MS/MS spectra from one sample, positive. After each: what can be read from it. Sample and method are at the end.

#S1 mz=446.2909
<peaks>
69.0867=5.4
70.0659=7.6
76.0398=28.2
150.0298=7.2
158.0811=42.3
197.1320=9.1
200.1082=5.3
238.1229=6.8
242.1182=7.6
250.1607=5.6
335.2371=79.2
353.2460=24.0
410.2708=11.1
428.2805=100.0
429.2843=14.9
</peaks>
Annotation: The ion is C26H40NO5+. Class: Steroids and steroid derivatives. Eluted at 509 s.
Ranked candidates: 6% 7-oxo-glycodeoxycholate, CC(CCC(=O)NCC(=O)O)C1CCC2C3C(=O)CC4CC(O)CCC4(C)C3CC(O)C12C as [M+H-H2O]+; 5% CC(CCC(=O)NCC(=O)O)C1CCC2C3C(O)CC4C(O)C(O)CCC4(C)C3CC(O)C12C as [M+H-2H2O]+; 89% not listed
Annotated peaks: 70.0659: C4H8N+; 76.0398: C2H6NO2+; 158.0811: C7H12NO3+; 197.1320: C15H17+; 238.1229: C16H16NO+; 242.1182: C15H16NO2+; 335.2371: C24H31O+; 353.2460: C24H33O2+; 410.2708: C26H36NO3+; 428.2805: C26H38NO4+

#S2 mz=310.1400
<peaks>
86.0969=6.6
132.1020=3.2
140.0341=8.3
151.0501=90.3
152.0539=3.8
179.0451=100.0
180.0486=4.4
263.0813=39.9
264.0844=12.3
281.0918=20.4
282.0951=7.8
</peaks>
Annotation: Likely formula C14H19N3O5 ([M+H]+, ion C14H20N3O5+). Class: Carboxylic acids and derivatives. Eluted at 510 s.
Annotated peaks: 86.0969: C5H12N+; 140.0341: C6H6NO3+; 151.0501: C7H7N2O2+; 179.0451: C8H7N2O3+

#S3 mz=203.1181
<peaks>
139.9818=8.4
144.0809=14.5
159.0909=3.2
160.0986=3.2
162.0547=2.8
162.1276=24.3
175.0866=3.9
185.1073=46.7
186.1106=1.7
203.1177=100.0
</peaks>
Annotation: The ion is C12H15N2O+. Eluted at 510 s.
Annotated peaks: 144.0809: C10H10N+; 159.0909: C10H11N2+; 175.0866: C10H11N2O+; 185.1073: C12H13N2+; 203.1177: C12H15N2O+ (precursor)

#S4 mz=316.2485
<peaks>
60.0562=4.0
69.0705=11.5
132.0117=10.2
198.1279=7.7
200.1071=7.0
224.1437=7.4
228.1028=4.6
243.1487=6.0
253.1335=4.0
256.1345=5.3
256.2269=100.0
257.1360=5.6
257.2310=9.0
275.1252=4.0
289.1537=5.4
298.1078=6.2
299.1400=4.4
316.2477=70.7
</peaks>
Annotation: The ion is C17H34NO4+. Eluted at 511 s.
Annotated peaks: 69.0705: C5H9+; 256.2269: C15H30NO2+; 316.2477: C17H34NO4+ (precursor)

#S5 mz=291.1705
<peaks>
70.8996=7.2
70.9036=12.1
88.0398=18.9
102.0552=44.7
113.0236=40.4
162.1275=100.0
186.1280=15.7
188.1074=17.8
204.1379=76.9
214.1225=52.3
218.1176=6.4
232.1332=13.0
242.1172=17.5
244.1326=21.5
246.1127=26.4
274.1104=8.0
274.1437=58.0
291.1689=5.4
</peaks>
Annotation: The ion is C16H23N2O3+. Eluted at 514 s.
Annotated peaks: 88.0398: C3H6NO2+; 102.0552: C4H8NO2+; 113.0236: C5H5O3+; 162.1275: C11H16N+; 186.1280: C13H16N+; 188.1074: C12H14NO+; 204.1379: C13H18NO+; 214.1225: C14H16NO+; 218.1176: C13H16NO2+; 232.1332: C14H18NO2+; 242.1172: C15H16NO2+; 244.1326: C15H18NO2+; 246.1127: C14H16NO3+; 274.1437: C16H20NO3+; 291.1689: C16H23N2O3+ (precursor)

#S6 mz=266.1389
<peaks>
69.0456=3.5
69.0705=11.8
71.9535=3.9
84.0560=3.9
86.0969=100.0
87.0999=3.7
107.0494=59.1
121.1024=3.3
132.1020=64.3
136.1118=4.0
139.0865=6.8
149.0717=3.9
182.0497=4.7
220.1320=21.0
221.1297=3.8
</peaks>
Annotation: The ion is C14H20NO4+. Class: Carboxylic acids and derivatives. Eluted at 515 s.
Annotated peaks: 69.0705: C5H9+; 86.0969: C5H12N+; 107.0494: C7H7O+; 132.1020: C6H14NO2+; 220.1320: C13H18NO2+

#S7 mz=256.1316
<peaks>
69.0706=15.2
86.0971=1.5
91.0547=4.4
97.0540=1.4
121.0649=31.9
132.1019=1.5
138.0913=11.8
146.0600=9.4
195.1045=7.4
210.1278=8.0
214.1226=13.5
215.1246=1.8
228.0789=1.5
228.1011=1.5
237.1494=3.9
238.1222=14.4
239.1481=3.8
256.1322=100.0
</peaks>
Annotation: The ion is C16H18NO2+. May be an in-source fragment. Eluted at 516 s.
Annotated peaks: 69.0706: C5H9+; 86.0971: C5H12N+; 91.0547: C7H7+; 121.0649: C8H9O+; 138.0913: C8H12NO+; 146.0600: C9H8NO+; 195.1045: C14H13N+•; 210.1278: C15H16N+; 214.1226: C14H16NO+; 228.1011: C14H14NO2+; 238.1222: C16H16NO+; 256.1322: C16H18NO2+ (precursor)

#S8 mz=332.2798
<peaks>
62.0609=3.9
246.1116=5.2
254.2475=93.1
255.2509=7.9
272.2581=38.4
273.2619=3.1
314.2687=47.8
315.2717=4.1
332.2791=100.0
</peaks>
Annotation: Likely formula C18H37NO4 ([M+H]+, ion C18H38NO4+). Eluted at 518 s.
Annotated peaks: 62.0609: C2H8NO+; 254.2475: C16H32NO+; 272.2581: C16H34NO2+; 314.2687: C18H36NO3+; 332.2791: C18H38NO4+ (precursor)

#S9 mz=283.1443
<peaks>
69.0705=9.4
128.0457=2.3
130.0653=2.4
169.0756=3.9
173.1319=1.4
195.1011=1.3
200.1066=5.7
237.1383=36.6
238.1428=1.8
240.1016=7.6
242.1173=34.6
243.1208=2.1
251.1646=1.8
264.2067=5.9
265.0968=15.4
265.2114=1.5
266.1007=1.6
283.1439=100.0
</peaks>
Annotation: The ion is C17H19N2O2+. Eluted at 518 s.
Annotated peaks: 69.0705: C5H9+; 130.0653: C9H8N+; 169.0756: C11H9N2+; 200.1066: C13H14NO+; 237.1383: C16H17N2+; 240.1016: C15H14NO2+; 242.1173: C15H16NO2+; 283.1439: C17H19N2O2+ (precursor)

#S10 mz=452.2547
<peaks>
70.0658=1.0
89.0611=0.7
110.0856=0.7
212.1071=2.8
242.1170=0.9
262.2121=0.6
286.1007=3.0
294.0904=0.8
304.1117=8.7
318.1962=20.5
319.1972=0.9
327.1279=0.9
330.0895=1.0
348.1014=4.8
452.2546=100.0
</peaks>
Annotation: Unassigned. Eluted at 519 s.

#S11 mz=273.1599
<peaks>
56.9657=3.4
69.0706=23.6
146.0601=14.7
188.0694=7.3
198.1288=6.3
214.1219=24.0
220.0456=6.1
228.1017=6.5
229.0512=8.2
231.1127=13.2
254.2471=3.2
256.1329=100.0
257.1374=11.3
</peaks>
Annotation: Likely formula C16H20N2O2 ([M+H]+, ion C16H21N2O2+). Class: Indoles and derivatives. Eluted at 520 s.
Ranked candidates for C16H20N2O2 [M+H]+: 8% R-n-dmat, C=CC(C)(C)n1cc(CC(N)C(=O)O)c2ccccc21; 4% CC(C)=CCc1cccc2[nH]cc(CC(N)C(=O)O)c12; 88% not listed
Annotated peaks: 69.0706: C5H9+; 146.0601: C9H8NO+; 198.1288: C14H16N+; 214.1219: C14H16NO+; 228.1017: C14H14NO2+; 231.1127: C13H15N2O2+; 256.1329: C16H18NO2+

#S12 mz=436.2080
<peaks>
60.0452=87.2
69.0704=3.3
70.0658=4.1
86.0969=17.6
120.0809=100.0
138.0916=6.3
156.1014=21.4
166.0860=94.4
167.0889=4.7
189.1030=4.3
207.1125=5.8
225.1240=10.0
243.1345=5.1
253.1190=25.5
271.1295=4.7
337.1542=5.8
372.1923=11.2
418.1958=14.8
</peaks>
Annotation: Likely formula C21H29N3O7 ([M+H]+, ion C21H30N3O7+). Class: Carboxylic acids and derivatives. Eluted at 521 s.
Annotated peaks: 60.0452: C2H6NO+; 70.0658: C4H8N+; 86.0969: C5H12N+; 120.0809: C8H10N+; 138.0916: C8H12NO+; 156.1014: C8H14NO2+; 166.0860: C9H12NO2+; 189.1030: C11H13N2O+; 207.1125: C11H15N2O2+; 225.1240: C11H17N2O3+; 243.1345: C11H19N2O4+; 253.1190: C12H17N2O4+; 271.1295: C12H19N2O5+; 337.1542: C20H21N2O3+; 372.1923: C20H26N3O4+; 418.1958: C21H28N3O6+

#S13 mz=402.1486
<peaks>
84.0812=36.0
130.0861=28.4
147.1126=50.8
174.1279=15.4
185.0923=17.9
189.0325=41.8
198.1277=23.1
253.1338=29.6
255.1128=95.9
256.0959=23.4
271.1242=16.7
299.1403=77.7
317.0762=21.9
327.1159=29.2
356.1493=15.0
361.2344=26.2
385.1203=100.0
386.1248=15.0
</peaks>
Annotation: Level 4: C20H23N3O4S | [M+H]+. Eluted at 522 s.
Annotated peaks: 84.0812: C5H10N+; 130.0861: C6H12NO2+; 147.1126: C6H15N2O2+; 174.1279: C12H16N+; 185.0923: C8H13N2O3+; 198.1277: C14H16N+; 253.1338: C16H17N2O+; 255.1128: C15H15N2O2+; 256.0959: C15H14NO3+; 271.1242: C19H15N2+; 299.1403: C17H19N2O3+; 327.1159: C18H19N2O2S+; 385.1203: C20H21N2O4S+

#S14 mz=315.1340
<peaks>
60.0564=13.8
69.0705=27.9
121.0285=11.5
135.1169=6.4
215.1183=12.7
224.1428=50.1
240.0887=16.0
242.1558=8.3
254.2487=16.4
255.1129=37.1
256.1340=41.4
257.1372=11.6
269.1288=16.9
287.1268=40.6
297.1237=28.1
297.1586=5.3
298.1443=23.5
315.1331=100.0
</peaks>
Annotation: Likely formula C17H18N2O4 ([M+H]+, ion C17H19N2O4+). Eluted at 522 s.
Ranked candidates for C17H18N2O4 [M+H]+: 16% DMCM, CCc1c(C(=O)OC)ncc2[nH]c3cc(OC)c(OC)cc3c12; 84% not listed
Annotated peaks: 69.0705: C5H9+; 121.0285: C7H5O2+; 135.1169: C10H15+; 215.1183: C13H15N2O+; 224.1428: C16H18N+; 240.0887: C14H12N2O2+•; 255.1129: C15H15N2O2+; 256.1340: C16H18NO2+; 269.1288: C16H17N2O2+; 297.1237: C17H17N2O3+; 315.1331: C17H19N2O4+ (precursor)

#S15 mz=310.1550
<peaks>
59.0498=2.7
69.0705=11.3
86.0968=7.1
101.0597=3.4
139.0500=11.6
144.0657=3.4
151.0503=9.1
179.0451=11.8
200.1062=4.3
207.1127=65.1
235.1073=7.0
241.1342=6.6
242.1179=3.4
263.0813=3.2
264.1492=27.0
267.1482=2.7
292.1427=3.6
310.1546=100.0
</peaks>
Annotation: Likely formula C18H19N3O2 ([M+H]+, ion C18H20N3O2+). Eluted at 523 s.
Annotated peaks: 59.0498: C3H7O+; 69.0705: C5H9+; 86.0968: C5H12N+; 101.0597: C5H9O2+; 139.0500: C6H7N2O2+; 151.0503: C7H7N2O2+; 200.1062: C13H14NO+; 207.1127: C11H15N2O2+; 241.1342: C15H17N2O+; 242.1179: C15H16NO2+; 264.1492: C17H18N3+; 267.1482: C17H19N2O+; 310.1546: C18H20N3O2+ (precursor)

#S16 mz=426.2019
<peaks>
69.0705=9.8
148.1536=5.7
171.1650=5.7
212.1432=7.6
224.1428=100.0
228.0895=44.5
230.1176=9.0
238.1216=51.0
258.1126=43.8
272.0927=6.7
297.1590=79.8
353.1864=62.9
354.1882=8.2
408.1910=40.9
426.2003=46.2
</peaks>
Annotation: Likely formula C23H27N3O5 ([M+H]+, ion C23H28N3O5+). Eluted at 526 s.
Annotated peaks: 69.0705: C5H9+; 212.1432: C15H18N+; 224.1428: C16H18N+; 228.0895: C13H12N2O2+•; 230.1176: C14H16NO2+; 238.1216: C16H16NO+; 258.1126: C15H16NO3+; 272.0927: C15H14NO4+; 297.1590: C18H21N2O2+; 353.1864: C21H25N2O3+; 408.1910: C23H26N3O4+; 426.2003: C23H28N3O5+ (precursor)

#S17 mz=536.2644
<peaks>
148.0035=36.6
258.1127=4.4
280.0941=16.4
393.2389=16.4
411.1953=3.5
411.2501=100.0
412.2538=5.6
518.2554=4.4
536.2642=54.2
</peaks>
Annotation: Level 2: C26H43NO7S | [M+Na]+ | CC(CCC(=O)NCCS(=O)(=O)O)C1CCC2C3C(O)CC4CC(=O)CCC4(C)C3CC(O)C12C. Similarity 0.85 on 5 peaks. Eluted at 527 s.
Annotated peaks: 411.2501: C24H36NaO4+; 536.2642: C26H43NNaO7S+ (precursor)

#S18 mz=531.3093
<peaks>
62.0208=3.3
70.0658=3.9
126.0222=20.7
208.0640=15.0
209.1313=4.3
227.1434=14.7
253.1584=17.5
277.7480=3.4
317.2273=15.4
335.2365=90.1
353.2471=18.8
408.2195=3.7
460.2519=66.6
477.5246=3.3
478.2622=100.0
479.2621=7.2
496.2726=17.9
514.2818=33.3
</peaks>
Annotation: Likely formula C26H43NO7S ([M+NH4]+, ion C26H47N2O7S+). Class: Steroids and steroid derivatives. Eluted at 528 s.
Ranked candidates for C26H43NO7S [M+NH4]+: 44% 7-oxo-taurodeoxycholate, CC(CCC(=O)NCCS(=O)(=O)O)C1CCC2C3C(=O)CC4CC(O)CCC4(C)C3CC(O)C12C; 56% not listed
Annotated peaks: 126.0222: C2H8NO3S+; 208.0640: C7H14NO4S+; 227.1434: C16H19O+; 460.2519: C26H38NO4S+; 478.2622: C26H40NO5S+; 496.2726: C26H42NO6S+; 514.2818: C26H44NO7S+

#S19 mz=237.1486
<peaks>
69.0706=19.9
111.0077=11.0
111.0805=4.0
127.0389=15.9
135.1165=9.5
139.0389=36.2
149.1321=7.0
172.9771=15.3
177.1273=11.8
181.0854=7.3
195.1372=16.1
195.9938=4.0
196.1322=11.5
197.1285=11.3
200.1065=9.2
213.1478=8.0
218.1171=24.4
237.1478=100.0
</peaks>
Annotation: The ion is C14H21O3+. Eluted at 530 s.
Annotated peaks: 69.0706: C5H9+; 111.0077: C5H3O3+; 111.0805: C7H11O+; 127.0389: C6H7O3+; 135.1165: C10H15+; 139.0389: C7H7O3+; 149.1321: C11H17+; 177.1273: C12H17O+; 181.0854: C10H13O3+; 195.1372: C12H19O2+; 237.1478: C14H21O3+ (precursor)

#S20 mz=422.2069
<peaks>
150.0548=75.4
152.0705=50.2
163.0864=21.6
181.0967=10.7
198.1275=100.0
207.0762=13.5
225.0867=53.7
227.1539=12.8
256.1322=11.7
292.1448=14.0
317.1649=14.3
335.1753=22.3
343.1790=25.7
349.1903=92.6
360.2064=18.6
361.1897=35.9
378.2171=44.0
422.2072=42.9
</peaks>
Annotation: Likely formula C24H27N3O4 ([M+H]+, ion C24H28N3O4+). Eluted at 531 s.
Annotated peaks: 150.0548: C8H8NO2+; 152.0705: C8H10NO2+; 163.0864: C9H11N2O+; 181.0967: C9H13N2O2+; 198.1275: C14H16N+; 207.0762: C10H11N2O3+; 225.0867: C10H13N2O4+; 227.1539: C15H19N2+; 256.1322: C16H18NO2+; 292.1448: C18H18N3O+; 317.1649: C21H21N2O+; 335.1753: C21H23N2O2+; 343.1790: C23H23N2O+; 349.1903: C22H25N2O2+; 360.2064: C23H26N3O+; 361.1897: C23H25N2O2+; 378.2171: C23H28N3O2+; 422.2072: C24H28N3O4+ (precursor)

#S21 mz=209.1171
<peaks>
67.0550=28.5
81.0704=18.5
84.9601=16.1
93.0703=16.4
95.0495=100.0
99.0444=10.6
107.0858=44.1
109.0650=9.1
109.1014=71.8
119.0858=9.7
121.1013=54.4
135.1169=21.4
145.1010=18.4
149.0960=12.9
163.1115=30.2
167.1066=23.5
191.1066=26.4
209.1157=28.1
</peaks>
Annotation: The ion is C12H17O3+. Eluted at 533 s.
Annotated peaks: 67.0550: C5H7+; 81.0704: C6H9+; 93.0703: C7H9+; 95.0495: C6H7O+; 99.0444: C5H7O2+; 107.0858: C8H11+; 109.0650: C7H9O+; 109.1014: C8H13+; 119.0858: C9H11+; 121.1013: C9H13+; 135.1169: C10H15+; 145.1010: C11H13+; 149.0960: C10H13O+; 163.1115: C11H15O+; 167.1066: C10H15O2+; 191.1066: C12H15O2+; 209.1157: C12H17O3+ (precursor)

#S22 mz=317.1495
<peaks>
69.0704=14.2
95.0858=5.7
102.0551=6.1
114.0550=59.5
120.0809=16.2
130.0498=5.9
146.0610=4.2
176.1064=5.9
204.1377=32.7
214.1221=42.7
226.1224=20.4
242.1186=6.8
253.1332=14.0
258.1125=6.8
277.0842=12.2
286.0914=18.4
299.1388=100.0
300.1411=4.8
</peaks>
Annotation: Likely formula C17H20N2O4 ([M+H]+, ion C17H21N2O4+). Eluted at 534 s.
Ranked candidates for C17H20N2O4 [M+H]+: 15% CCC(C)C(=O)C(=O)NC(Cc1c[nH]c2ccccc12)C(=O)O; 85% not listed
Annotated peaks: 69.0704: C5H9+; 95.0858: C7H11+; 102.0551: C4H8NO2+; 114.0550: C5H8NO2+; 120.0809: C8H10N+; 130.0498: C5H8NO3+; 146.0610: C9H8NO+; 176.1064: C11H14NO+; 204.1377: C13H18NO+; 214.1221: C14H16NO+; 226.1224: C15H16NO+; 242.1186: C15H16NO2+; 253.1332: C16H17N2O+; 258.1125: C15H16NO3+; 299.1388: C17H19N2O3+

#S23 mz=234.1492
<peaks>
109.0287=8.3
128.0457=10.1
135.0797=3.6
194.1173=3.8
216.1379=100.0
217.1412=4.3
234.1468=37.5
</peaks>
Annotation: The ion is C14H20NO2+. Eluted at 534 s.
Annotated peaks: 109.0287: C6H5O2+; 216.1379: C14H18NO+; 234.1468: C14H20NO2+ (precursor)

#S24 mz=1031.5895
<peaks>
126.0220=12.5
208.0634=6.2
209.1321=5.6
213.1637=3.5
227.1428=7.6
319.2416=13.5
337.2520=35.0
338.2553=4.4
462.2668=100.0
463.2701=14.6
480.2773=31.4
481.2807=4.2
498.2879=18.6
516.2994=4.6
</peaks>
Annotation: The ion is C52H91N2O14S2+. Class: Steroids and steroid derivatives. Eluted at 535 s.
Ranked candidates for C26H45NO7S [2M+H]+: 30% Taurocholic acid, CC(CCC(=O)NCCS(=O)(=O)O)C1CCC2C3C(O)CC4CC(O)CCC4(C)C3CC(O)C12C; 3% CC1CC(O)CC2CC(O)C3C(CC(O)C4(C)C(C(C)CCC(=O)NCCS(=O)(=O)O)CCC34)C12; 67% not listed
Annotated peaks: 126.0220: C2H8NO3S+; 208.0634: C7H14NO4S+; 227.1428: C16H19O+; 462.2668: C26H40NO4S+

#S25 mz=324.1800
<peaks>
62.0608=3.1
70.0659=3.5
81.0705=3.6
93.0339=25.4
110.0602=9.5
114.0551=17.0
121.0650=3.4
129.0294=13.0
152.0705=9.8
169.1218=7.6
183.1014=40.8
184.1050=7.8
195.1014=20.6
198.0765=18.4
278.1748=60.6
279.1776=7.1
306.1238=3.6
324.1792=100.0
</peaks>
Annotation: Ion formula probably C17H26NO5+. Eluted at 535 s.
Annotated peaks: 62.0608: C2H8NO+; 70.0659: C4H8N+; 81.0705: C6H9+; 93.0339: C6H5O+; 110.0602: C6H8NO+; 114.0551: C5H8NO2+; 121.0650: C8H9O+; 152.0705: C8H10NO2+; 169.1218: C10H17O2+; 183.1014: C10H15O3+; 195.1014: C11H15O3+; 198.0765: C9H12NO4+; 278.1748: C16H24NO3+; 324.1792: C17H26NO5+ (precursor)

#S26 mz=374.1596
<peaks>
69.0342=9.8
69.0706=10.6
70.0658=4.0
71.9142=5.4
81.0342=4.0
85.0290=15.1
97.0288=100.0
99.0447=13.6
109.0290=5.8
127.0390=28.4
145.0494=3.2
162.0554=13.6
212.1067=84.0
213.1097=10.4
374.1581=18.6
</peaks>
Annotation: Likely formula C20H23NO6 ([M+H]+, ion C20H24NO6+). Eluted at 536 s.
Ranked candidates for C20H23NO6 [M+H]+: 36% OCC1OC(Oc2ccc(N3CCc4ccccc43)cc2)C(O)C(O)C1O; 8% OCC1OC(Oc2ccccc2N2CCc3ccccc32)C(O)C(O)C1O; 56% not listed
Annotated peaks: 69.0342: C4H5O+; 69.0706: C5H9+; 70.0658: C4H8N+; 85.0290: C4H5O2+; 97.0288: C5H5O2+; 99.0447: C5H7O2+; 109.0290: C6H5O2+; 127.0390: C6H7O3+; 162.0554: C9H8NO2+; 212.1067: C14H14NO+; 374.1581: C20H24NO6+ (precursor)

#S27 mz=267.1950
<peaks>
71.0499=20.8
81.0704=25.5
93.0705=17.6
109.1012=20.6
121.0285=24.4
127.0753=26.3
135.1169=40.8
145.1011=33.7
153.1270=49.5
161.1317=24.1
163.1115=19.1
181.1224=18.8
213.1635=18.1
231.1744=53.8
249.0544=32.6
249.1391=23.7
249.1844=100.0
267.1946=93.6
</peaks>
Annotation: The ion is C16H27O3+. Eluted at 537 s.
Annotated peaks: 71.0499: C4H7O+; 81.0704: C6H9+; 93.0705: C7H9+; 109.1012: C8H13+; 121.0285: C7H5O2+; 127.0753: C7H11O2+; 135.1169: C10H15+; 145.1011: C11H13+; 153.1270: C10H17O+; 161.1317: C12H17+; 163.1115: C11H15O+; 181.1224: C11H17O2+; 213.1635: C16H21+; 231.1744: C16H23O+; 249.1844: C16H25O2+; 267.1946: C16H27O3+ (precursor)

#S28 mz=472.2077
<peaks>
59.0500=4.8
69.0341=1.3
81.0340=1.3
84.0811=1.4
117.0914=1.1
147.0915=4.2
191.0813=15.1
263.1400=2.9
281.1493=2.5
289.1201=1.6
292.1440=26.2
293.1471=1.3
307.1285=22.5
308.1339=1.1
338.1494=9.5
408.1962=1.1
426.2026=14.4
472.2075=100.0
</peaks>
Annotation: The ion is C24H30N3O7+. Eluted at 537 s.
Annotated peaks: 59.0500: C3H7O+; 69.0341: C4H5O+; 81.0340: C5H5O+; 84.0811: C5H10N+; 117.0914: C6H13O2+; 147.0915: C9H11N2+; 191.0813: C10H11N2O2+; 263.1400: C14H19N2O3+; 281.1493: C14H21N2O4+; 292.1440: C18H18N3O+; 307.1285: C15H19N2O5+; 338.1494: C19H20N3O3+; 426.2026: C23H28N3O5+; 472.2075: C24H30N3O7+ (precursor)

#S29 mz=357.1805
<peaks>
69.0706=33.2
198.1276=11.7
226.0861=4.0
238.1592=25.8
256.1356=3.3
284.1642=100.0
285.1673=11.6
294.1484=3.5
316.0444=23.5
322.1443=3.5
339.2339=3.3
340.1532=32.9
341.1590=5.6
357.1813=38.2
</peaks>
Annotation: Ion formula probably C20H25N2O4+. Eluted at 538 s.
Annotated peaks: 69.0706: C5H9+; 198.1276: C14H16N+; 226.0861: C14H12NO2+; 238.1592: C17H20N+; 284.1642: C18H22NO2+; 340.1532: C20H22NO4+; 357.1813: C20H25N2O4+ (precursor)

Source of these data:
Listed for the study as a whole: Maribacter ulvicola strain DSM 15366, Algoriphagus sp. PR1, Zobellia uliginosa, Labrenzia sp. 011
Medium: marine broth
Extract: SPE with methanol steps (20, 50, 100%)
Data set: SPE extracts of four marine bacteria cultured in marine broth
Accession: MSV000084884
